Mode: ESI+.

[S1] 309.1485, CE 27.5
Abundant, 30-100%: 309.1481 [C20H21O3+ (precursor)]; 177.0910 [C11H13O2+]; 165.0911 [C10H13O2+]; 133.0649 [C9H9O+]; 121.0650 [C8H9O+] | Less abundant, 10-30%: 278.1301 [C19H18O2+•]; 163.0754 [C10H11O2+]; 163.0391 [C9H7O3+]; 151.0754 [C9H11O2+]; 147.0805 [C10H11O+]; 147.0441 [C9H7O2+]; 146.0726 [C10H10O+•]; 131.0493 [C9H7O+]; 105.0703 [C8H9+]; 103.0547 [C8H7+] | Low abundance, 0-10%: 189.0910 [C12H13O2+]; 150.0677; 107.0495 [C7H7O+]
The ion is C20H21O3+. Estimated probability 0.99.

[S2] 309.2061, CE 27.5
Abundant, 30-100%: 291.1955 [C18H27O3+ (loss of H2O)] | Less abundant, 10-30%: 273.1853 [C18H25O2+ (loss of 2 H2O)]; 189.1123 [C9H17O4+]; 163.0392; 125.0964 [C8H13O+]; 123.0807 [C8H11O+]; 119.0858 [C9H11+]; 107.0861 [C8H11+]; 97.1018 [C7H13+]; 95.0861 [C7H11+]; 93.0706 [C7H9+]; 91.0549 [C7H7+]; 83.0861 [C6H11+]; 81.0706 [C6H9+]; 79.0550 [C6H7+]; 69.0708 [C5H9+]; 67.0551 [C5H7+]; 55.0551 [C4H7+]
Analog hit: FA 18:2;O3 | [M+H-2H2O]+ | delta +15.9949 | +O. Ion formula C18H29O4+. The link is tentative.

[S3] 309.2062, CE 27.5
Abundant, 30-100%: 163.0392 [C9H7O3+]; 147.0441 [C9H7O2+]; 95.0861 [C7H11+]; 81.0706 [C6H9+] | Less abundant, 10-30%: 291.1957 [C18H27O3+ (loss of H2O)]; 273.1849 [C18H25O2+ (loss of 2 H2O)]; 121.1014 [C9H13+]; 119.0495 [C8H7O+]; 109.1015 [C8H13+]; 107.0859 [C8H11+]; 105.0703 [C8H9+]; 97.0654 [C6H9O+]; 93.0705 [C7H9+]; 91.0548 [C7H7+]; 79.0550 [C6H7+]; 69.0707 [C5H9+]; 67.0551 [C5H7+]; 55.0551 [C4H7+]
The ion is C18H29O4+. Estimated probability 0.91.

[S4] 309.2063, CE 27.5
Abundant, 30-100%: 291.1956 [C18H27O3+ (loss of H2O)]; 135.0806 [C9H11O+]; 113.0601 [C6H9O2+]; 109.0653 [C7H9O+]; 95.0498 [C6H7O+]; 85.0655 [C5H9O+]; 57.0344 [C3H5O+] | Less abundant, 10-30%: 273.1848 [C18H25O2+ (loss of 2 H2O)]; 217.1591 [C15H21O+ (loss of C3H8O3)]; 91.0549 [C7H7+]; 81.0706 [C6H9+]; 79.0549 [C6H7+]; 67.0551 [C5H7+] | Low abundance, 0-10%: 131.0857 [C10H11+]; 107.0859 [C8H11+]; 105.0702 [C8H9+]; 95.0863 [C7H11+]; 93.0705 [C7H9+]
The ion is C18H29O4+. Estimated probability 0.97.

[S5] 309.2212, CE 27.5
Abundant, 30-100%: 309.2212 [C22H29O+ (precursor)]; 159.1170 [C12H15+]; 157.1014 [C12H13+]; 145.1012 [C11H13+]; 143.0856 [C11H11+]; 133.1013 [C10H13+]; 131.0856 [C10H11+]; 121.1014 [C9H13+]; 119.0858 [C9H11+]; 107.0860 [C8H11+]; 105.0704 [C8H9+]; 95.0860 [C7H11+]; 95.0497 [C6H7O+]; 93.0704 [C7H9+]; 91.0548 [C7H7+]; 81.0706 [C6H9+]; 79.0549 [C6H7+]; 67.0551 [C5H7+]
The ion is C22H29O+. Estimated probability 0.97.

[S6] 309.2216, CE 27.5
Abundant, 30-100%: 309.2214 [C22H29O+ (precursor)]; 159.1172 [C12H15+]; 157.1015 [C12H13+]; 145.1013 [C11H13+]; 133.1015 [C10H13+]; 131.0859 [C10H11+]; 121.1016 [C9H13+]; 119.0859 [C9H11+]; 107.0861 [C8H11+]; 105.0704 [C8H9+]; 95.0862 [C7H11+]; 95.0498 [C6H7O+]; 93.0706 [C7H9+]; 91.0549 [C7H7+]; 81.0706 [C6H9+]; 79.0550 [C6H7+]; 67.0551 [C5H7+] | Less abundant, 10-30%: 143.0856 [C11H11+]
The ion is C22H29O+. Estimated probability 0.97.

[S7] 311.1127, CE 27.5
Abundant, 30-100%: 149.0599 [C9H9O2+]; 131.0494 [C9H7O+]; 103.0547 [C8H7+] | Less abundant, 10-30%: 137.0598; 85.0291 [C4H5O2+] | Low abundance, 0-10%: 279.1020; 247.0751; 187.0750; 164.0710; 147.0441 [C9H7O2+]; 145.0494 [C6H9O4+]; 123.0443; 97.0291 [C5H5O2+]; 91.0547 [C7H7+]; 84.0814; 70.0658; 69.0344 [C4H5O+]; 61.0292 [C2H5O2+]
Level 3: related to the [M+H]+ ion of 3-[4-[(2S,3R,4S,5S,6R)-3,4,5-trihydroxy-6-(hydroxymethyl)oxan-2-yl]oxyphenyl]prop-2-enoic acid, O=C(O)C=Cc1ccc(OC2OC(CO)C(O)C(O)C2O)cc1, with -O (-15.9949 Da). Formula C15H18O7, [M+H]+. The formula is firmer than the structure. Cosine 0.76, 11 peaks.

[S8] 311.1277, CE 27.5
Abundant, 30-100%: 311.1278 [C19H19O4+ (precursor)]; 279.1017 [C18H15O3+ (loss of CH4O)]; 251.1068 [C17H15O2+ (loss of C2H4O2)]; 219.0805 [C16H11O+ (loss of C3H8O3)]; 191.0855 [C15H11+]; 187.0754 [C12H11O2+]; 137.0598 [C8H9O2+] | Less abundant, 10-30%: 247.0755 [C17H11O2+ (loss of C2H8O2)]; 236.0833 [C16H12O2+•]; 218.0726 [C16H10O+•]; 190.0777 [C15H10+•]; 161.0598 [C10H9O2+]; 122.0366 [C7H6O2+•] | Low abundance, 0-10%: 296.1040; 281.0813 [C17H13O4+ (loss of C2H6)]; 264.0785; 235.0753 [C16H11O2+ (loss of C3H8O2)]; 159.0808 [C11H11O+]
The ion is C19H19O4+. Estimated probability 1.00.

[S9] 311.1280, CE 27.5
Abundant, 30-100%: 311.1280 [C19H19O4+ (precursor)]; 279.1019 [C18H15O3+ (loss of CH4O)]; 251.1069 [C17H15O2+ (loss of C2H4O2)]; 219.0808 [C16H11O+ (loss of C3H8O3)]; 187.0756 [C12H11O2+]; 137.0599 [C8H9O2+] | Less abundant, 10-30%: 296.1043 [C18H16O4+•]; 281.0811 [C17H13O4+ (loss of C2H6)]; 264.0781 [C17H12O3+•]; 253.0861 [C16H13O3+ (loss of C3H6O)]; 247.0757 [C17H11O2+ (loss of C2H8O2)]; 236.0833 [C16H12O2+•]; 191.0857 [C15H11+] | Low abundance, 0-10%: 261.0916 [C18H13O2+ (loss of CH6O2)]; 233.0967 [C17H13O+ (loss of C2H6O3)]; 208.0885 [C15H12O+•]; 190.0779; 122.0367
The ion is C19H19O4+. Estimated probability 1.00.

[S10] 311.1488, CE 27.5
Abundant, 30-100%: 149.0962 [C10H13O+]; 121.1014 [C9H13+]; 93.0704 [C7H9+]; 79.0549 [C6H7+] | Less abundant, 10-30%: 131.0856 [C10H11+]; 119.0859 [C9H11+]; 107.0859 [C8H11+]; 105.0703 [C8H9+]; 91.0548 [C7H7+]; 85.0290 [C4H5O2+]; 81.0342 [C5H5O+]; 69.0343 [C4H5O+] | Low abundance, 0-10%: 293.1377; 279.1021; 167.1069 [C10H15O2+]; 137.0597 [C8H9O2+]; 109.0288 [C6H5O2+]; 97.0290 [C5H5O2+]
The ion is C16H23O6+. Estimated probability 0.99.

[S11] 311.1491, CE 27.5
Abundant, 30-100%: 149.0964 [C10H13O+]; 121.1016 [C9H13+]; 93.0705 [C7H9+] | Less abundant, 10-30%: 293.1386 [C16H21O5+ (loss of H2O)]; 131.0859 [C10H11+]; 119.0860 [C9H11+]; 109.0289 [C6H5O2+]; 107.0860 [C8H11+]; 105.0705 [C8H9+]; 91.0549 [C7H7+]; 85.0291 [C4H5O2+]; 81.0343 [C5H5O+]; 79.0551 [C6H7+]; 69.0344 [C4H5O+] | Low abundance, 0-10%: 167.1072 [C10H15O2+]; 127.0391 [C6H7O3+]; 97.0291 [C5H5O2+]; 53.0396 [C4H5+]
The ion is C16H23O6+. Estimated probability 0.99.

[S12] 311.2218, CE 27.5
Abundant, 30-100%: 293.2112 [C18H29O3+ (loss of H2O)]; 279.1020; 275.2006 [C18H27O2+ (loss of 2 H2O)]; 137.0599 [C8H9O2+]; 125.0964 [C8H13O+]; 107.0860 [C8H11+]; 105.0703 [C8H9+]; 97.1017 [C7H13+]; 97.0653 [C6H9O+]; 95.0861 [C7H11+]; 93.0704 [C7H9+]; 91.0548 [C7H7+]; 83.0499 [C5H7O+]; 81.0706 [C6H9+]; 79.0549 [C6H7+]; 69.0707 [C5H9+]; 67.0551 [C5H7+]; 55.0551 [C4H7+]
The ion is C18H31O4+. Estimated probability 1.00.

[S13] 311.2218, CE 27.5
Abundant, 30-100%: 293.2111 [C18H29O3+ (loss of H2O)]; 279.1017; 275.2009 [C18H27O2+ (loss of 2 H2O)]; 189.1124 [C9H17O4+]; 137.0598 [C8H9O2+]; 125.0963 [C8H13O+]; 107.0860 [C8H11+]; 97.1018 [C7H13+]; 97.0654 [C6H9O+]; 93.0705 [C7H9+]; 91.0548 [C7H7+]; 83.0862 [C6H11+]; 83.0499 [C5H7O+]; 81.0706 [C6H9+]; 79.0549 [C6H7+]; 67.0551 [C5H7+]; 55.0551 [C4H7+]; 55.0187 [C3H3O+]
The ion is C18H31O4+. Estimated probability 1.00.

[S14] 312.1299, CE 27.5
Abundant, 30-100%: 312.1302 [C12H18N5O5+ (precursor)]; 150.0776 [C6H8N5+] | Low abundance, 0-10%: 207.0522; 137.0598 [C8H9O2+]; 133.0510 [C6H5N4+]; 116.9862; 98.9759; 97.0289; 85.0291 [C4H5O2+]; 69.0343 [C4H5O+]; 56.9657
Ion C12H18N5O5+, likely [M+H]+ of C12H17N5O5; structure open. Estimated probability 0.92.

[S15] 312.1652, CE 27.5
Abundant, 30-100%: 145.0496 [C6H9O4+]; 115.0757 [C6H11O2+]; 85.0291 [C4H5O2+]; 69.0707 [C5H9+] | Less abundant, 10-30%: 163.0602 [C6H11O5+]; 133.0861 [C6H13O3+]; 127.0392 [C6H7O3+]; 97.0290 [C5H5O2+]; 87.0811 [C5H11O+]; 73.0656 [C4H9O+]; 69.0343 [C4H5O+] | Low abundance, 0-10%: 137.0598 [C8H9O2+]; 109.0289 [C6H5O2+]; 97.0652 [C6H9O+]; 91.0395 [C3H7O3+]; 81.0342 [C5H5O+]; 61.0293 [C2H5O2+]; 57.0344 [C3H5O+]
Ion C12H26NO8+, likely [M+NH4]+ of C12H22O8; structure open. Estimated probability 0.95.

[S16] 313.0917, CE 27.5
Abundant, 30-100%: 283.0813 [C13H15O7+ (loss of CH2O)]; 137.0598 [C8H9O2+]; 129.0184 [C5H5O4+] | Less abundant, 10-30%: 109.0652 [C7H9O+]; 107.0496 [C7H7O+]; 81.0706 [C6H9+] | Low abundance, 0-10%: 313.0908 [C14H17O8+ (precursor)]; 155.0703 [C8H11O3+]; 139.0754 [C8H11O2+]; 119.0495 [C8H7O+]; 95.0496 [C6H7O+]; 91.0548 [C7H7+]; 85.0291 [C4H5O2+]; 83.0499 [C5H7O+]; 79.0550 [C6H7+]; 69.0343 [C4H5O+]; 67.0550 [C5H7+]; 55.0187 [C3H3O+]
Ion C14H17O8+, likely [M+H]+ of C14H16O8; structure open. Estimated probability 0.84.

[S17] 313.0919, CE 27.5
Abundant, 30-100%: 151.0391 [C8H7O3+]; 123.0443 [C7H7O2+]; 85.0291 [C4H5O2+] | Less abundant, 10-30%: 127.0393 [C6H7O3+]; 97.0290 [C5H5O2+]; 95.0497; 69.0343 [C4H5O+] | Low abundance, 0-10%: 295.0823 [C14H15O7+ (loss of H2O)]; 169.0500; 145.0497 [C6H9O4+]; 137.0600; 136.0617; 109.0289; 107.0495 [C7H7O+]; 99.0446 [C5H7O2+]; 81.0342 [C5H5O+]; 67.0551; 57.0344 [C3H5O+]
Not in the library, but it fragments like 4,6-O-Benzylidene-D-glucopyranose (OC1OC2COC(c3ccccc3)OC2C(O)C1O) offset by +43.9898 = +CO2. That gives C14H16O8 ([M+H]+). The formula is firmer than the structure. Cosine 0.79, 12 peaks.

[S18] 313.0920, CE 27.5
Abundant, 30-100%: 151.0392 [C8H7O3+]; 127.0393 [C6H7O3+]; 123.0444 [C7H7O2+]; 85.0291 [C4H5O2+] | Less abundant, 10-30%: 145.0497 [C6H9O4+]; 123.1172; 109.0289; 97.0289 [C5H5O2+]; 95.0498; 81.0706; 81.0343 [C5H5O+]; 69.0343 [C4H5O+] | Low abundance, 0-10%: 137.0598; 101.0238 [C4H5O3+]; 99.0446 [C5H7O2+]; 95.0861; 67.0551; 57.0345 [C3H5O+]
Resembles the [M+H]+ spectrum of 4,6-O-Benzylidene-D-glucopyranose (OC1OC2COC(c3ccccc3)OC2C(O)C1O, m/z 269.1020); the precursor differs by +CO2. Likely C14H16O8, observed as [M+H]+. The scaffold is a hypothesis. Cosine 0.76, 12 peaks.

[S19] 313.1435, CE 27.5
Abundant, 30-100%: 137.0598 [C8H9O2+] | Low abundance, 0-10%: 122.0366
The ion is C19H21O4+. Estimated probability 0.99.

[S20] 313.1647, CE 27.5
Abundant, 30-100%: 313.1659 [C16H25O6+ (precursor)]; 127.0392 [C6H7O3+]; 123.1171 [C9H15+]; 81.0706 [C6H9+]; 81.0342 [C5H5O+] | Less abundant, 10-30%: 169.1226 [C10H17O2+]; 151.1122 [C10H15O+]; 137.0601 [C8H9O2+]; 109.0289 [C6H5O2+]; 99.0446 [C5H7O2+]; 95.0862 [C7H11+]; 93.0704 [C7H9+]; 71.0500 [C4H7O+]; 69.0344 [C4H5O+]; 67.0551 [C5H7+]; 55.0552 [C4H7+] | Low abundance, 0-10%: 151.0756 [C9H11O2+]; 53.0396 [C4H5+]
The ion is C16H25O6+. Estimated probability 1.00.

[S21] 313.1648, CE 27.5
Abundant, 30-100%: 313.1648 [C16H25O6+ (precursor)]; 127.0393 [C6H7O3+]; 123.1172 [C9H15+]; 81.0706 [C6H9+]; 81.0342 [C5H5O+] | Less abundant, 10-30%: 169.1225 [C10H17O2+]; 151.1118 [C10H15O+]; 109.0288 [C6H5O2+]; 99.0446 [C5H7O2+]; 97.0289 [C5H5O2+]; 95.0862 [C7H11+]; 93.0706 [C7H9+]; 71.0500 [C4H7O+]; 69.0344 [C4H5O+]; 67.0551 [C5H7+]; 55.0551 [C4H7+] | Low abundance, 0-10%: 97.1019 [C7H13+]; 79.0551 [C6H7+]
The ion is C16H25O6+. Estimated probability 1.00.

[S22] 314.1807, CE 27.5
Abundant, 30-100%: 135.1017 [C6H15O3+]; 73.0655 [C4H9O+] | Less abundant, 10-30%: 89.0603 [C4H9O2+]; 85.0291 [C4H5O2+] | Low abundance, 0-10%: 152.0708 [C8H10NO2+]; 150.0911; 137.0596; 117.0913 [C6H13O2+]; 97.0288; 72.0816; 69.0344
Ion C12H28NO8+, likely [M+NH4]+ of C12H24O8; structure open. Likely class: Organooxygen compounds. Estimated probability 0.97.
Chance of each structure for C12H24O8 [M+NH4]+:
  CCOCCOCCOC1OC(CO)C(O)C(O)C1O (in silico): 18%
  none of these: 82%

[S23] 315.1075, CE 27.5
Abundant, 30-100%: 137.0599 [C8H9O2+] | Less abundant, 10-30%: 315.1065 [C14H19O8+ (precursor)]; 121.0651 [C8H9O+]; 109.0653 [C7H9O+]; 83.0498 [C5H7O+]; 81.0707 [C6H9+] | Low abundance, 0-10%: 297.0974 [C14H17O7+ (loss of H2O)]; 161.0446 [C6H9O5+]; 155.0707 [C8H11O3+]; 119.0494 [C8H7O+]; 113.0237 [C5H5O3+]; 97.0289 [C5H5O2+]; 95.0497 [C6H7O+]; 91.0547 [C7H7+]; 79.0549 [C6H7+]; 69.0344 [C4H5O+]; 68.9980 [C3HO2+]; 67.0551 [C5H7+]
The ion is C14H19O8+. Estimated probability 0.99.

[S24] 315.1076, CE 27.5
Abundant, 30-100%: 137.0599 [C8H9O2+] | Less abundant, 10-30%: 315.1065 [C14H19O8+ (precursor)]; 161.0448 [C6H9O5+]; 139.0755 [C8H11O2+]; 121.0651 [C8H9O+]; 109.0653 [C7H9O+]; 81.0706 [C6H9+] | Low abundance, 0-10%: 161.0599 [C10H9O2+]; 155.0706 [C8H11O3+]; 111.0444 [C6H7O2+]; 97.0288 [C5H5O2+]; 95.0498 [C6H7O+]; 91.0549 [C7H7+]; 83.0499 [C5H7O+]; 79.0551 [C6H7+]; 69.0342 [C4H5O+]; 67.0550 [C5H7+]; 55.0188 [C3H3O+]
The ion is C14H19O8+. Estimated probability 0.99.

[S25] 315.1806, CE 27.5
Abundant, 30-100%: 153.1275 [C10H17O+]; 127.0393 [C6H7O3+]; 83.0862 [C6H11+]; 69.0707 [C5H9+] | Less abundant, 10-30%: 171.1381 [C10H19O2+]; 135.1169 [C10H15+]; 125.1328 [C9H17+]; 109.0290 [C6H5O2+]; 95.0861 [C7H11+]; 81.0706 [C6H9+]; 81.0342 [C5H5O+]; 69.0344 [C4H5O+]; 57.0708 [C4H9+]; 55.0551 [C4H7+] | Low abundance, 0-10%: 315.1816 [C16H27O6+ (precursor)]; 283.0970; 97.0654 [C6H9O+]; 93.0705 [C7H9+]
The ion is C16H27O6+. Estimated probability 0.98.

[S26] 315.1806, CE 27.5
Abundant, 30-100%: 153.1275 [C10H17O+]; 127.0393 [C6H7O3+]; 83.0862 [C6H11+]; 69.0707 [C5H9+] | Less abundant, 10-30%: 171.1381 [C10H19O2+]; 135.1169 [C10H15+]; 125.1328 [C9H17+]; 109.0290 [C6H5O2+]; 95.0861 [C7H11+]; 81.0706 [C6H9+]; 81.0342 [C5H5O+]; 69.0344 [C4H5O+]; 57.0708 [C4H9+]; 55.0551 [C4H7+] | Low abundance, 0-10%: 315.1816 [C16H27O6+ (precursor)]; 283.0970; 97.0654 [C6H9O+]; 93.0705 [C7H9+]
The ion is C16H27O6+. Estimated probability 0.98.

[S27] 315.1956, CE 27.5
Abundant, 30-100%: 315.1957 [C20H27O3+ (precursor)]; 269.1902 [C19H25O+ (loss of CH2O2)]; 173.0963 [C12H13O+] | Less abundant, 10-30%: 287.2004 [C19H27O2+ (loss of CO)]; 227.1431 [C16H19O+ (loss of C4H8O2)]; 215.1430 [C15H19O+]; 199.1121 [C14H15O+]; 175.1120 [C12H15O+]; 157.0648 [C11H9O+]; 133.0652 [C9H9O+]; 95.0862 [C7H11+] | Low abundance, 0-10%: 273.1488 [C17H21O3+ (loss of C3H6)]; 219.1011; 203.1438 [C14H19O+]; 185.0959 [C13H13O+]; 171.0808 [C12H11O+]; 159.0809 [C11H11O+]; 145.0648 [C10H9O+]
The ion is C20H27O3+. Estimated probability 1.00.

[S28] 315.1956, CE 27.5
Abundant, 30-100%: 315.1955 [C20H27O3+ (precursor)]; 269.1902 [C19H25O+ (loss of CH2O2)]; 193.0861 [C11H13O3+]; 147.0805 [C10H11O+]; 145.0649 [C10H9O+]; 121.1014 [C9H13+]; 119.0858 [C9H11+]; 105.0703 [C8H9+]; 93.0705 [C7H9+] | Less abundant, 10-30%: 247.1329 [C15H19O3+ (loss of C5H8)]; 201.1271 [C14H17O+]; 173.0961 [C12H13O+]; 133.0651 [C9H9O+]; 131.0859 [C10H11+]; 121.0651 [C8H9O+]; 107.0857 [C8H11+]; 95.0861 [C7H11+]; 91.0548 [C7H7+]
The ion is C20H27O3+. Estimated probability 0.99.

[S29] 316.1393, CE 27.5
Abundant, 30-100%: 154.0864 [C8H12NO2+]
Ion C14H22NO7+, likely [M+H]+ of C14H21NO7; structure open. Estimated probability 0.91.

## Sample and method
Study organism: Forsythia viridissima
Instrument: Q Exactive
Title: Reference metabolome of Forsythia viridissima, several tissues, redundant spectra removed
